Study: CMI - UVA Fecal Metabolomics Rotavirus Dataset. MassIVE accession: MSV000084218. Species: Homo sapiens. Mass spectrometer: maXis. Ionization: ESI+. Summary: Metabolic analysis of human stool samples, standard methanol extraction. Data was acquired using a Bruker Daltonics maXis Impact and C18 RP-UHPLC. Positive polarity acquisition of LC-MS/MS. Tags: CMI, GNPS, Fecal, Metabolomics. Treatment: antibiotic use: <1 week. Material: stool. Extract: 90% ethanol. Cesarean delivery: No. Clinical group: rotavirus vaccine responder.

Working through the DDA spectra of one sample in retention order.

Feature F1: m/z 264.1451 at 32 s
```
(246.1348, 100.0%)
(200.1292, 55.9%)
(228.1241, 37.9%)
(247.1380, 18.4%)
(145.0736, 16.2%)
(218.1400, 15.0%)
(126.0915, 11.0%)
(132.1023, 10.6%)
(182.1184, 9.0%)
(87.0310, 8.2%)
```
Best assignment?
Likely formula C11H21NO6 ([M+H]+, ion C11H22NO6+).
Chance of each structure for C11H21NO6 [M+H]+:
CC(C)CC(NCC(=O)C(O)C(O)CO)C(=O)O: 0.19
CC(C)CC(NCC1(O)OCC(O)C1O)C(=O)O (in silico): 0.11
CCC(C)C(NCC(=O)C(O)C(O)CO)C(=O)O: 0.04
other: 0.66
Peak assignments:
m/z 126.0915 C7H12NO+
m/z 132.1023 C6H14NO2+
m/z 182.1184 C10H16NO2+ (CH6O4 lost)
m/z 200.1292 C10H18NO3+ (CH2O2 + H2O lost)
m/z 218.1400 C10H20NO4+ (CH2O2 lost)
m/z 228.1241 C11H18NO4+ (2 H2O lost)
m/z 246.1348 C11H20NO5+ (H2O lost)

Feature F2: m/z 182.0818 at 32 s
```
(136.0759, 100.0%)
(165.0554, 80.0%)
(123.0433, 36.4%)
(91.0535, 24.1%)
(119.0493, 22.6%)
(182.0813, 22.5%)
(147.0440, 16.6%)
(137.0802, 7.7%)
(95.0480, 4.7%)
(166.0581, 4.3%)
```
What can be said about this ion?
Tyrosine, C9H11NO3, [M+H]+, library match (level 2). SMILES NC(Cc1ccc(O)cc1)C(=O)O No standard was run, so an isomer is possible.
Peak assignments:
m/z 91.0535 C7H7+ (C2H5NO3 lost)
m/z 119.0493 C8H7O+ (CH5NO2 lost)
m/z 123.0433 C7H7O2+ (C2H5NO lost)
m/z 136.0759 C8H10NO+ (CH2O2 lost)
m/z 147.0440 C9H7O2+ (H2O + NH3 lost)
m/z 165.0554 C9H9O3+ (NH3 lost)
m/z 182.0813 C9H12NO3+ (precursor)

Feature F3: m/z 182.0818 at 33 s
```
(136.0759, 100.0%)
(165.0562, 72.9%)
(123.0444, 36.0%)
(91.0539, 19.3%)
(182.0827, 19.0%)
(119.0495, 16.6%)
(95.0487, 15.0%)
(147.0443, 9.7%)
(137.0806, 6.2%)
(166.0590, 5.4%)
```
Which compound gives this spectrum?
Tyrosine, C9H11NO3, [M+H]+, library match (level 2). SMILES c1cc(O)ccc1CC(N)C(=O)O.
Peak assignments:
m/z 91.0539 C7H7+ (C2H5NO3 lost)
m/z 95.0487 C6H7O+ (C3H5NO2 lost)
m/z 119.0495 C8H7O+ (CH5NO2 lost)
m/z 123.0444 C7H7O2+ (C2H5NO lost)
m/z 136.0759 C8H10NO+ (CH2O2 lost)
m/z 147.0443 C9H7O2+ (H2O + NH3 lost)
m/z 182.0827 C9H12NO3+ (precursor)

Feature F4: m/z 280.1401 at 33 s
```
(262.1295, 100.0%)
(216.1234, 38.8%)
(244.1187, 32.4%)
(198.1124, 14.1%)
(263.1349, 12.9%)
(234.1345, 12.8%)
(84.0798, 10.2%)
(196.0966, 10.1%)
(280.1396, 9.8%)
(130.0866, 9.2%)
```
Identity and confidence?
Likely formula C11H21NO7 ([M+H]+, ion C11H22NO7+). Likely class: Carboxylic acids and derivatives.
Chance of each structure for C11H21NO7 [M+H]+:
CC(C)C(NCC(=O)C(O)C(O)C(O)CO)C(=O)O: 0.22
N-(1-Deoxy-1-fructosyl)valine, CC(C)C(NCC1(O)OC(CO)C(O)C1O)C(=O)O: 0.20
N-(1-deoxy-fructopyranos-1-yl)-valine betaine, CC(C)C(NCC1(O)OCC(O)C(O)C1O)C(=O)O: 0.19
CC(C)C(NC(C=O)C(O)C(O)C(O)CO)C(=O)O: 0.08
other: 0.31
Peak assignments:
m/z 130.0866 C6H12NO2+
m/z 196.0966 C10H14NO3+ (CH8O4 lost)
m/z 198.1124 C10H16NO3+ (CH6O4 lost)
m/z 216.1234 C10H18NO4+ (CH2O2 + H2O lost)
m/z 234.1345 C10H20NO5+ (CH2O2 lost)
m/z 244.1187 C11H18NO5+ (2 H2O lost)
m/z 262.1295 C11H20NO6+ (H2O lost)
m/z 280.1396 C11H22NO7+ (precursor)

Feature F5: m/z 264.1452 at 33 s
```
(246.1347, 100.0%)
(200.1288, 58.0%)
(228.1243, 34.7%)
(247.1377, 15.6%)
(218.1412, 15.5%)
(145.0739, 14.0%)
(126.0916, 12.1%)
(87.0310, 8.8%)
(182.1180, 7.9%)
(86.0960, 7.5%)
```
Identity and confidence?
Likely formula C11H21NO6 ([M+H]+, ion C11H22NO6+). Likely class: Carboxylic acids and derivatives.
Chance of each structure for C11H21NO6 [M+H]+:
CC(C)CC(NCC(=O)C(O)C(O)CO)C(=O)O: 0.19
CC(C)CC(NCC1(O)OCC(O)C1O)C(=O)O (in silico): 0.11
CCC(C)C(NCC(=O)C(O)C(O)CO)C(=O)O: 0.04
other: 0.66
Peak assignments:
m/z 86.0960 C5H12N+
m/z 126.0916 C7H12NO+
m/z 182.1180 C10H16NO2+ (CH6O4 lost)
m/z 200.1288 C10H18NO3+ (CH2O2 + H2O lost)
m/z 228.1243 C11H18NO4+ (2 H2O lost)
m/z 246.1347 C11H20NO5+ (H2O lost)

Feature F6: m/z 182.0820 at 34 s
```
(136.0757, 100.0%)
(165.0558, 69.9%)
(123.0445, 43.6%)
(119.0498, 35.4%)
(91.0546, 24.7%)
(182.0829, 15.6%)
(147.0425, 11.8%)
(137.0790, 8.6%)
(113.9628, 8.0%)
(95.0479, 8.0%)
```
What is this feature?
Composition C9H12NO3+; not identified further.
Peak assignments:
m/z 91.0546 C7H7+ (C2H5NO3 lost)
m/z 119.0498 C8H7O+ (CH5NO2 lost)
m/z 123.0445 C7H7O2+ (C2H5NO lost)
m/z 136.0757 C8H10NO+ (CH2O2 lost)
m/z 165.0558 C9H9O3+ (NH3 lost)
m/z 182.0829 C9H12NO3+ (precursor)

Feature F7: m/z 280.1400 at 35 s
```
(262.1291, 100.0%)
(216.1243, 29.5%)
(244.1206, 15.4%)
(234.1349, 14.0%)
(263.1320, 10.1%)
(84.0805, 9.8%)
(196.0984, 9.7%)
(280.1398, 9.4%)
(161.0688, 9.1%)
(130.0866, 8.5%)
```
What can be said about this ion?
Likely formula C11H21NO7 ([M+H]+, ion C11H22NO7+).
Chance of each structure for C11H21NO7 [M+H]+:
N-(1-Deoxy-1-fructosyl)valine, CC(C)C(NCC1(O)OC(CO)C(O)C1O)C(=O)O: 0.07
CC(C)C(NC(C=O)C(O)C(O)C(O)CO)C(=O)O: 0.07
N-(1-deoxy-fructopyranos-1-yl)-valine betaine, CC(C)C(NCC1(O)OCC(O)C(O)C1O)C(=O)O: 0.04
other: 0.82
Peak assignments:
m/z 84.0805 C5H10N+
m/z 130.0866 C6H12NO2+
m/z 216.1243 C10H18NO4+ (CH2O2 + H2O lost)
m/z 234.1349 C10H20NO5+ (CH2O2 lost)
m/z 262.1291 C11H20NO6+ (H2O lost)
m/z 280.1398 C11H22NO7+ (precursor)

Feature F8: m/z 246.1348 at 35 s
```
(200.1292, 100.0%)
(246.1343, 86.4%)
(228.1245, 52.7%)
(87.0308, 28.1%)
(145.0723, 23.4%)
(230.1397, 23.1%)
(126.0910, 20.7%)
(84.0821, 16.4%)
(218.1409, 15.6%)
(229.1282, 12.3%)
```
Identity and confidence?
Composition C11H20NO5+; not identified further.
Peak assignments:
m/z 126.0910 C7H12NO+
m/z 200.1292 C10H18NO3+ (CH2O2 lost)
m/z 228.1245 C11H18NO4+ (H2O lost)
m/z 246.1343 C11H20NO5+ (precursor)

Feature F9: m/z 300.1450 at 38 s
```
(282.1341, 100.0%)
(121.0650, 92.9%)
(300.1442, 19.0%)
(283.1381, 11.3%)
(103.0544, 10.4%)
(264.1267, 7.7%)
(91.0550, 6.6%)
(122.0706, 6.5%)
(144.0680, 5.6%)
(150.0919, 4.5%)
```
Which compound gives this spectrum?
Likely formula C14H21NO6 ([M+H]+, ion C14H22NO6+).
Chance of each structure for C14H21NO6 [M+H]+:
Oc1ccc(CCNCC2(O)OCC(O)C(O)C2O)cc1 (in silico): 0.06
OCC1OC(O)(CNCCc2ccc(O)cc2)C(O)C1O (in silico): 0.05
other: 0.89
Peak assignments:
m/z 91.0550 C7H7+
m/z 103.0544 C8H7+
m/z 121.0650 C8H9O+
m/z 150.0919 C9H12NO+
m/z 282.1341 C14H20NO5+ (H2O lost)
m/z 300.1442 C14H22NO6+ (precursor)

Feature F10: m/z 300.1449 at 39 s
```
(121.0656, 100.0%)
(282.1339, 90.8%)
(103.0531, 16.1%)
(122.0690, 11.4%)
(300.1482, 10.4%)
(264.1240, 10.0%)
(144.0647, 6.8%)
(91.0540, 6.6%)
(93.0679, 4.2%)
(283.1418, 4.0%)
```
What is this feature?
Likely formula C14H21NO6 ([M+H]+, ion C14H22NO6+).
Chance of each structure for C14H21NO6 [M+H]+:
Oc1ccc(CCNCC2(O)OCC(O)C(O)C2O)cc1 (in silico): 0.06
OCC1OC(O)(CNCCc2ccc(O)cc2)C(O)C1O (in silico): 0.05
other: 0.89
Peak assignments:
m/z 91.0540 C7H7+
m/z 121.0656 C8H9O+
m/z 264.1240 C14H18NO4+ (2 H2O lost)
m/z 282.1339 C14H20NO5+ (H2O lost)
m/z 300.1482 C14H22NO6+ (precursor)

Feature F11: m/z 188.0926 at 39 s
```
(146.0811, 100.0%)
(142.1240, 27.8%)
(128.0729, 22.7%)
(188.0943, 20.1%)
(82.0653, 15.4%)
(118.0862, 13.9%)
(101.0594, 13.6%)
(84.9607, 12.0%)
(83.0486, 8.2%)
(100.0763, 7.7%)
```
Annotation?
Composition C8H14NO4+; not identified further.
Peak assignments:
m/z 82.0653 C5H8N+
m/z 83.0486 C5H7O+
m/z 100.0763 C5H10NO+ (C3H4O3 lost)
m/z 101.0594 C5H9O2+ (C3H5NO2 lost)
m/z 118.0862 C5H12NO2+ (C3H2O2 lost)
m/z 146.0811 C6H12NO3+ (C2H2O lost)
m/z 188.0943 C8H14NO4+ (precursor)

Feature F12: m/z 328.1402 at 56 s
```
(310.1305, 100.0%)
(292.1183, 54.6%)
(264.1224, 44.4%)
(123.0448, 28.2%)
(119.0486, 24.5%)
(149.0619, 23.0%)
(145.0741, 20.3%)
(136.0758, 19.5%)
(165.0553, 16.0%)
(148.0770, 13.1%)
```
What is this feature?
Tentative composition C15H22NO7+.
Peak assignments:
m/z 119.0486 C8H7O+
m/z 123.0448 C7H7O2+
m/z 136.0758 C8H10NO+
m/z 165.0553 C9H9O3+
m/z 264.1224 C14H18NO4+ (CH2O2 + H2O lost)
m/z 292.1183 C15H18NO5+ (2 H2O lost)
m/z 310.1305 C15H20NO6+ (H2O lost)

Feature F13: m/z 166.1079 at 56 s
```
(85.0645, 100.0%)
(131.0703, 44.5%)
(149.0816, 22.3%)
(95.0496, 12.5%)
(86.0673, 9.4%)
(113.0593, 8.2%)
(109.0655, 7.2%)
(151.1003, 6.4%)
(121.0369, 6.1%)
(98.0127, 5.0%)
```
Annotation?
Likely formula C6H12O4 ([M+NH4]+, ion C6H16NO4+).
Chance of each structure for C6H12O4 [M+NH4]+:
Pantoic acid, CC(C)(CO)C(O)C(=O)O: 0.22
2,3-Dihydroxy-3-methylpentanoic acid, CCC(C)(O)C(O)C(=O)O: 0.04
other: 0.74
Peak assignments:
m/z 85.0645 C5H9O+ (CH7NO3 lost)
m/z 95.0496 C6H7O+ (H9NO3 lost)
m/z 113.0593 C6H9O2+ (2 H2O + NH3 lost)
m/z 131.0703 C6H11O3+ (H2O + NH3 lost)
m/z 149.0816 C6H13O4+ (NH3 lost)

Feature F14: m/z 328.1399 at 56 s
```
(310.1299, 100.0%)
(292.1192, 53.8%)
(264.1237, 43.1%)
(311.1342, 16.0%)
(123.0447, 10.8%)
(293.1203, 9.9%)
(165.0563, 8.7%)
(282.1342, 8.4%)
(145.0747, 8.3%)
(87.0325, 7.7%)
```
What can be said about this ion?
Likely formula C15H21NO7 ([M+H]+, ion C15H22NO7+).
Peak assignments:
m/z 123.0447 C7H7O2+
m/z 264.1237 C14H18NO4+ (CH2O2 + H2O lost)
m/z 282.1342 C14H20NO5+ (CH2O2 lost)
m/z 292.1192 C15H18NO5+ (2 H2O lost)
m/z 310.1299 C15H20NO6+ (H2O lost)

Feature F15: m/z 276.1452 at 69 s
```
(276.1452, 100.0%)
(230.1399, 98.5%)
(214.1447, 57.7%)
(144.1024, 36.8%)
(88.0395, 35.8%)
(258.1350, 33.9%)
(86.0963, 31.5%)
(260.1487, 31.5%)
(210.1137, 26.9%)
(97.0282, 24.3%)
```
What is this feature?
Composition C12H22NO6+; not identified further.
Peak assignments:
m/z 86.0963 C5H12N+
m/z 88.0395 C3H6NO2+
m/z 97.0282 C5H5O2+
m/z 144.1024 C7H14NO2+
m/z 210.1137 C11H16NO3+ (CH6O3 lost)
m/z 214.1447 C11H20NO3+ (CH2O3 lost)
m/z 230.1399 C11H20NO4+ (CH2O2 lost)
m/z 258.1350 C12H20NO5+ (H2O lost)
m/z 276.1452 C12H22NO6+ (precursor)

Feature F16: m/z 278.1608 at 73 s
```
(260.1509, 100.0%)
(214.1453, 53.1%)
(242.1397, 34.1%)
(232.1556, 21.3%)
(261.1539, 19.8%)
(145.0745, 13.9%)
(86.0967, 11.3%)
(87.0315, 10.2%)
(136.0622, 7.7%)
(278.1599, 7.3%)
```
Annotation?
Likely formula C12H23NO6 ([M+H]+, ion C12H24NO6+).
Peak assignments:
m/z 86.0967 C5H12N+
m/z 214.1453 C11H20NO3+ (CH2O2 + H2O lost)
m/z 232.1556 C11H22NO4+ (CH2O2 lost)
m/z 242.1397 C12H20NO4+ (2 H2O lost)
m/z 260.1509 C12H22NO5+ (H2O lost)
m/z 278.1599 C12H24NO6+ (precursor)

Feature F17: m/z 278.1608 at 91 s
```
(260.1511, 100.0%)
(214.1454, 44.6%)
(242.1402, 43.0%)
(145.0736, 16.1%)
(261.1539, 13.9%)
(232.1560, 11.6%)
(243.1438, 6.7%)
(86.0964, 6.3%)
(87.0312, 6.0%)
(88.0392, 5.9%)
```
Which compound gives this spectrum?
Likely formula C12H23NO6 ([M+H]+, ion C12H24NO6+).
Peak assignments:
m/z 86.0964 C5H12N+
m/z 88.0392 C3H6NO2+
m/z 232.1560 C11H22NO4+ (CH2O2 lost)
m/z 242.1402 C12H20NO4+ (2 H2O lost)
m/z 260.1511 C12H22NO5+ (H2O lost)

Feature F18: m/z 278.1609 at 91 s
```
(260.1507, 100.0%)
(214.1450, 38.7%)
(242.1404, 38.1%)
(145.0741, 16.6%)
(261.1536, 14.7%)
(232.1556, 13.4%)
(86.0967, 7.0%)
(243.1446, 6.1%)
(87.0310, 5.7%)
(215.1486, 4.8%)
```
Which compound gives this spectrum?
Likely formula C12H23NO6 ([M+H]+, ion C12H24NO6+).
Peak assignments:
m/z 86.0967 C5H12N+
m/z 214.1450 C11H20NO3+ (CH2O2 + H2O lost)
m/z 232.1556 C11H22NO4+ (CH2O2 lost)
m/z 242.1404 C12H20NO4+ (2 H2O lost)
m/z 260.1507 C12H22NO5+ (H2O lost)

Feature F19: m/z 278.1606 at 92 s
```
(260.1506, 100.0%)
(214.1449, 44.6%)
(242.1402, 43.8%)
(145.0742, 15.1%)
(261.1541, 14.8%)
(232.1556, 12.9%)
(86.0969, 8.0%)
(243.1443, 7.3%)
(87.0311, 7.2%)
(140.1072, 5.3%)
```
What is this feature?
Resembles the [M+H]+ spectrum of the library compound (CC(C)CC(NC(C=O)C(O)C(O)C(O)CO)C(=O)O, m/z 294.1547); the precursor differs by -O. 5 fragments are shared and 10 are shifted. Likely C12H23NO6, observed as [M+H]+. The scaffold is a hypothesis.
Peak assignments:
m/z 86.0969 C5H12N+
m/z 140.1072 C8H14NO+
m/z 214.1449 C11H20NO3+ (CH2O2 + H2O lost)
m/z 232.1556 C11H22NO4+ (CH2O2 lost)
m/z 242.1402 C12H20NO4+ (2 H2O lost)
m/z 260.1506 C12H22NO5+ (H2O lost)

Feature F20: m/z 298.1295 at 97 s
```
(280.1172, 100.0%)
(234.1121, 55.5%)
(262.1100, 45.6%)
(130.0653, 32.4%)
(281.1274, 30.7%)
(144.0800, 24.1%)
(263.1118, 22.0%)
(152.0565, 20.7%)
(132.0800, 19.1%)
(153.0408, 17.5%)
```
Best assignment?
Likely formula C14H19NO6 ([M+H]+, ion C14H20NO6+).
Chance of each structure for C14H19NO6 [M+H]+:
O=C(O)C(Cc1ccccc1)NCC1(O)OCC(O)C1O: 0.22
O=C(O)C(Cc1ccccc1)NCC(=O)C(O)C(O)CO: 0.10
other: 0.68
Peak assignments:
m/z 130.0653 C9H8N+
m/z 152.0565 C4H10NO5+
m/z 234.1121 C13H16NO3+ (CH2O2 + H2O lost)
m/z 280.1172 C14H18NO5+ (H2O lost)
m/z 281.1274 C14H19NO5+•

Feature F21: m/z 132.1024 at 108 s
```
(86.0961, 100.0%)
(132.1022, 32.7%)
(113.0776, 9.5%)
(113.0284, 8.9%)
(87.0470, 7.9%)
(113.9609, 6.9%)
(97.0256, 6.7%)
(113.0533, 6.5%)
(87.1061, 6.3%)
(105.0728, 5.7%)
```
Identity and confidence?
Likely formula C6H13NO2 ([M+H]+, ion C6H14NO2+).
Chance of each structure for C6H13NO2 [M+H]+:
Isoleucine, CCC(C)C(N)C(=O)O: 0.12
butylaminomethyl formate, CCCCNCOC=O: 0.04
Leucine, CC(C)CC(N)C(=O)O: 0.04
other: 0.80
Peak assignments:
m/z 86.0961 C5H12N+ (CH2O2 lost)
m/z 132.1022 C6H14NO2+ (precursor)

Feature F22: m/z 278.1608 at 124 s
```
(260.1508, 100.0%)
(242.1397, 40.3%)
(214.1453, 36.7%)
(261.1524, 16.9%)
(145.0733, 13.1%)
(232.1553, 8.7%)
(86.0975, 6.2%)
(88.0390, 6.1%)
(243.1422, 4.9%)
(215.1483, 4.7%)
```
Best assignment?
Likely formula C12H23NO6 ([M+H]+, ion C12H24NO6+).
Peak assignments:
m/z 86.0975 C5H12N+
m/z 88.0390 C3H6NO2+
m/z 214.1453 C11H20NO3+ (CH2O2 + H2O lost)
m/z 232.1553 C11H22NO4+ (CH2O2 lost)
m/z 242.1397 C12H20NO4+ (2 H2O lost)
m/z 260.1508 C12H22NO5+ (H2O lost)

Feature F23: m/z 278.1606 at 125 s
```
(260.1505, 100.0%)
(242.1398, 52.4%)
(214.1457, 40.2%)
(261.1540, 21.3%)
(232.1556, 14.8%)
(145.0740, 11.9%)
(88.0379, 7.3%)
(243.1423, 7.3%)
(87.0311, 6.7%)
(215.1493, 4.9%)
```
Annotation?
Likely formula C12H23NO6 ([M+H]+, ion C12H24NO6+).
Peak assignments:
m/z 232.1556 C11H22NO4+ (CH2O2 lost)
m/z 242.1398 C12H20NO4+ (2 H2O lost)
m/z 260.1505 C12H22NO5+ (H2O lost)

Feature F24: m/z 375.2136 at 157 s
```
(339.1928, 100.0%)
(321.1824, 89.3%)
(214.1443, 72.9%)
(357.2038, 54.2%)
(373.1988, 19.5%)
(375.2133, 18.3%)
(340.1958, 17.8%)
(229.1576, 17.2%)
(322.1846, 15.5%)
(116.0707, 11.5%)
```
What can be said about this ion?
Likely formula C17H30N2O7 ([M+H]+, ion C17H31N2O7+).
Peak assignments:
m/z 116.0707 C5H10NO2+
m/z 214.1443 C11H20NO3+
m/z 321.1824 C17H25N2O4+ (3 H2O lost)
m/z 339.1928 C17H27N2O5+ (2 H2O lost)
m/z 357.2038 C17H29N2O6+ (H2O lost)
m/z 375.2133 C17H31N2O7+ (precursor)

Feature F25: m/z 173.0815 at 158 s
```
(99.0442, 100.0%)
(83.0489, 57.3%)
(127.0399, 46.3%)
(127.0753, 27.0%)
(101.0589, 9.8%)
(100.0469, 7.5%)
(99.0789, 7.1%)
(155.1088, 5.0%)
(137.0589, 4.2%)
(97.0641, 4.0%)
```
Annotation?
Likely formula C8H12O4 ([M+H]+, ion C8H13O4+).
Peak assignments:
m/z 83.0489 C5H7O+ (C3H6O3 lost)
m/z 97.0641 C6H9O+ (C2H4O3 lost)
m/z 99.0442 C5H7O2+ (C3H6O2 lost)
m/z 101.0589 C5H9O2+ (C3H4O2 lost)
m/z 127.0399 C6H7O3+ (C2H6O lost)
m/z 127.0753 C7H11O2+ (CH2O2 lost)

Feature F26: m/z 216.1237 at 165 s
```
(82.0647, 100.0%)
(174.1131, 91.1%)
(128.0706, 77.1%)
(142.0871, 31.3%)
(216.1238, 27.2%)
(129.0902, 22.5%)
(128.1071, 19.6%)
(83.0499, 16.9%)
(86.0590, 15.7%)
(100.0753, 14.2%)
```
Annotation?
Composition C10H18NO4+; not identified further.
Peak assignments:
m/z 82.0647 C5H8N+
m/z 83.0499 C5H7O+
m/z 100.0753 C5H10NO+
m/z 128.0706 C6H10NO2+ (C4H8O2 lost)
m/z 128.1071 C7H14NO+ (C3H4O3 lost)
m/z 142.0871 C7H12NO2+ (C3H6O2 lost)
m/z 174.1131 C8H16NO3+ (C2H2O lost)
m/z 216.1238 C10H18NO4+ (precursor)

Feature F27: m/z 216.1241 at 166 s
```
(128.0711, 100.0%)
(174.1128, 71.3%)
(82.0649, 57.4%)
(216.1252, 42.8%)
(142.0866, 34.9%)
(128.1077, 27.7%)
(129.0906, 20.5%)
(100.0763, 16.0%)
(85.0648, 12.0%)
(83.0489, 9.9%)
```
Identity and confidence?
Composition C10H18NO4+; not identified further.
Peak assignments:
m/z 82.0649 C5H8N+
m/z 83.0489 C5H7O+
m/z 85.0648 C5H9O+
m/z 100.0763 C5H10NO+
m/z 128.0711 C6H10NO2+ (C4H8O2 lost)
m/z 128.1077 C7H14NO+ (C3H4O3 lost)
m/z 129.0906 C7H13O2+ (C3H5NO2 lost)
m/z 142.0866 C7H12NO2+ (C3H6O2 lost)
m/z 174.1128 C8H16NO3+ (C2H2O lost)
m/z 216.1252 C10H18NO4+ (precursor)

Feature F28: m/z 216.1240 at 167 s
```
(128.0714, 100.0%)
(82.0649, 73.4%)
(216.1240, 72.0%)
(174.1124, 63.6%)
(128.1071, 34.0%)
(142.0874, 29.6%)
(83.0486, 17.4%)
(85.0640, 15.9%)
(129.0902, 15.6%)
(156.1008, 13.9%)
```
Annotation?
Composition C10H18NO4+; not identified further.
Peak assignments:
m/z 82.0649 C5H8N+
m/z 83.0486 C5H7O+
m/z 85.0640 C5H9O+
m/z 128.0714 C6H10NO2+ (C4H8O2 lost)
m/z 128.1071 C7H14NO+ (C3H4O3 lost)
m/z 142.0874 C7H12NO2+ (C3H6O2 lost)
m/z 174.1124 C8H16NO3+ (C2H2O lost)
m/z 216.1240 C10H18NO4+ (precursor)

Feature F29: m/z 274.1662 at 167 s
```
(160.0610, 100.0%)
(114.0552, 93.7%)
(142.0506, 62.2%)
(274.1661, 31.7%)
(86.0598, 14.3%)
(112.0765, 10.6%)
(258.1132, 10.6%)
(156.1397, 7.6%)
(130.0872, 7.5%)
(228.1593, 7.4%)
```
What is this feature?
Likely formula C13H23NO5 ([M+H]+, ion C13H24NO5+).
Chance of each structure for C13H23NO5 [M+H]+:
CCCCCC(=O)CC(NCCCC(=O)O)C(=O)O (in silico): 0.21
other: 0.79
Peak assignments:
m/z 86.0598 C4H8NO+
m/z 112.0765 C6H10NO+
m/z 114.0552 C5H8NO2+
m/z 130.0872 C6H12NO2+
m/z 142.0506 C6H8NO3+
m/z 160.0610 C6H10NO4+
m/z 228.1593 C12H22NO3+ (CH2O2 lost)
m/z 274.1661 C13H24NO5+ (precursor)

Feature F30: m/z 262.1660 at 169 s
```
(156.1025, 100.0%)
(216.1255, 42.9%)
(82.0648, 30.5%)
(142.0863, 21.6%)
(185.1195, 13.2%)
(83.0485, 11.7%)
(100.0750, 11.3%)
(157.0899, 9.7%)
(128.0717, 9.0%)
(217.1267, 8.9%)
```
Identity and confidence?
Likely formula C12H23NO5 ([M+H]+, ion C12H24NO5+). Likely class: Carboxylic acids and derivatives.
Peak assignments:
m/z 82.0648 C5H8N+
m/z 83.0485 C5H7O+
m/z 100.0750 C5H10NO+
m/z 128.0717 C6H10NO2+
m/z 142.0863 C7H12NO2+
m/z 156.1025 C8H14NO2+

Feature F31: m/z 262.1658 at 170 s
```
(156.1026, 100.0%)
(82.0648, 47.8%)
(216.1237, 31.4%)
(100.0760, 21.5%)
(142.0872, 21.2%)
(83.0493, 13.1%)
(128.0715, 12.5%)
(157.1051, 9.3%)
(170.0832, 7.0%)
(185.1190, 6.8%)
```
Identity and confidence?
Likely formula C12H23NO5 ([M+H]+, ion C12H24NO5+).
Peak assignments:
m/z 82.0648 C5H8N+
m/z 83.0493 C5H7O+
m/z 100.0760 C5H10NO+
m/z 128.0715 C6H10NO2+
m/z 142.0872 C7H12NO2+
m/z 156.1026 C8H14NO2+
m/z 216.1237 C10H18NO4+ (C2H6O lost)

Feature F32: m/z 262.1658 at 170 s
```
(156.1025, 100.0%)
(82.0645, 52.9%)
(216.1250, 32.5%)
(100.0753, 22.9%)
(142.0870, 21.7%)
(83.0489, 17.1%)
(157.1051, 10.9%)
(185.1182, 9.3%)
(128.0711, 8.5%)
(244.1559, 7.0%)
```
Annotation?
Likely formula C12H23NO5 ([M+H]+, ion C12H24NO5+).
Peak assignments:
m/z 82.0645 C5H8N+
m/z 83.0489 C5H7O+
m/z 100.0753 C5H10NO+
m/z 128.0711 C6H10NO2+
m/z 142.0870 C7H12NO2+
m/z 156.1025 C8H14NO2+
m/z 185.1182 C10H17O3+ (C2H7NO2 lost)
m/z 244.1559 C12H22NO4+ (H2O lost)

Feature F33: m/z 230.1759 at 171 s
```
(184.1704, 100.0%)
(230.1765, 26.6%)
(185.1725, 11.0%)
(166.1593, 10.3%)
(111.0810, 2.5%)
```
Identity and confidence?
Likely formula C12H23NO3 ([M+H]+, ion C12H24NO3+). Likely class: Carboxylic acids and derivatives.
Peak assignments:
m/z 166.1593 C11H20N+ (CH2O2 + H2O lost)
m/z 184.1704 C11H22NO+ (CH2O2 lost)
m/z 230.1765 C12H24NO3+ (precursor)

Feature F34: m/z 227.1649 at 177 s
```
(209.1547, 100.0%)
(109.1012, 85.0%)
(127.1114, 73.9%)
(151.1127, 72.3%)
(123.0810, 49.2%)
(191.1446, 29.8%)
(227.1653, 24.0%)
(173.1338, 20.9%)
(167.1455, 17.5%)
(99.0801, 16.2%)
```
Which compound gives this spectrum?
Likely formula C13H22O3 ([M+H]+, ion C13H23O3+).
Chance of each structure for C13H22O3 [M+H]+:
6,6-dimethyl-2,5,10-undecanetrione, CC(=O)CCCC(C)(C)C(=O)CCC(C)=O: 0.19
other: 0.81
Peak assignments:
m/z 99.0801 C6H11O+
m/z 109.1012 C8H13+
m/z 123.0810 C8H11O+
m/z 127.1114 C8H15O+
m/z 151.1127 C10H15O+ (C3H8O2 lost)
m/z 173.1338 C13H17+ (3 H2O lost)
m/z 209.1547 C13H21O2+ (H2O lost)
m/z 227.1653 C13H23O3+ (precursor)

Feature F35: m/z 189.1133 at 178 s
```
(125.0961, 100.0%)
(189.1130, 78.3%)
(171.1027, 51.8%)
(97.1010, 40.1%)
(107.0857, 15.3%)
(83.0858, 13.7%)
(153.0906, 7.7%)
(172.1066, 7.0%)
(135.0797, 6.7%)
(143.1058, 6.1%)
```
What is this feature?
Azelaic acid, C9H16O4, [M+H]+, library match (level 2). SMILES O=C(O)CCCCCCCC(=O)O In shorthand, FA 9:1;O2. Isomers are not excluded.
Peak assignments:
m/z 83.0858 C6H11+
m/z 97.1010 C7H13+ (C2H4O4 lost)
m/z 107.0857 C8H11+ (CH6O4 lost)
m/z 125.0961 C8H13O+ (CH2O2 + H2O lost)
m/z 153.0906 C9H13O2+ (2 H2O lost)
m/z 171.1027 C9H15O3+ (H2O lost)
m/z 189.1130 C9H17O4+ (precursor)

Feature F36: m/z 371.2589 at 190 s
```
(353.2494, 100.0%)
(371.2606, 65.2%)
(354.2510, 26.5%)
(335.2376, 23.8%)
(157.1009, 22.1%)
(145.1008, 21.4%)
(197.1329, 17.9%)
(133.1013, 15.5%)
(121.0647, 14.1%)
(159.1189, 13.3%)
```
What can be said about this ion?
Composition C24H35O3+; not identified further.
Peak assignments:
m/z 121.0647 C8H9O+
m/z 133.1013 C10H13+
m/z 145.1008 C11H13+
m/z 157.1009 C12H13+
m/z 197.1329 C15H17+
m/z 335.2376 C24H31O+ (2 H2O lost)
m/z 353.2494 C24H33O2+ (H2O lost)
m/z 371.2606 C24H35O3+ (precursor)

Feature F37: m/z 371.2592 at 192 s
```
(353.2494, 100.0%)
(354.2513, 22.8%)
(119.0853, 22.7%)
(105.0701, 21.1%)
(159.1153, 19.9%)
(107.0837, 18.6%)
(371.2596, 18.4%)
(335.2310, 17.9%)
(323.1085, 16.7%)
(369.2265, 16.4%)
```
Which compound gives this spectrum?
Composition C24H35O3+; not identified further.
Peak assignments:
m/z 105.0701 C8H9+
m/z 119.0853 C9H11+
m/z 353.2494 C24H33O2+ (H2O lost)
m/z 371.2596 C24H35O3+ (precursor)

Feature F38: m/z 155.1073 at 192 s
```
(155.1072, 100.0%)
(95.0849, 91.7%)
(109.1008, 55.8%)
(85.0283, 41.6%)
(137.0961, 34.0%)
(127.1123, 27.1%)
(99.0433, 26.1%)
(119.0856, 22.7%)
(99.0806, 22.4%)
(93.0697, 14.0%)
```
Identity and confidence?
Composition C9H15O2+; not identified further.
Peak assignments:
m/z 85.0283 C4H5O2+ (C5H10 lost)
m/z 93.0697 C7H9+ (C2H6O2 lost)
m/z 95.0849 C7H11+ (C2H4O2 lost)
m/z 99.0433 C5H7O2+ (C4H8 lost)
m/z 99.0806 C6H11O+ (C3H4O lost)
m/z 109.1008 C8H13+ (CH2O2 lost)
m/z 119.0856 C9H11+ (2 H2O lost)
m/z 127.1123 C8H15O+ (CO lost)
m/z 137.0961 C9H13O+ (H2O lost)
m/z 155.1072 C9H15O2+ (precursor)
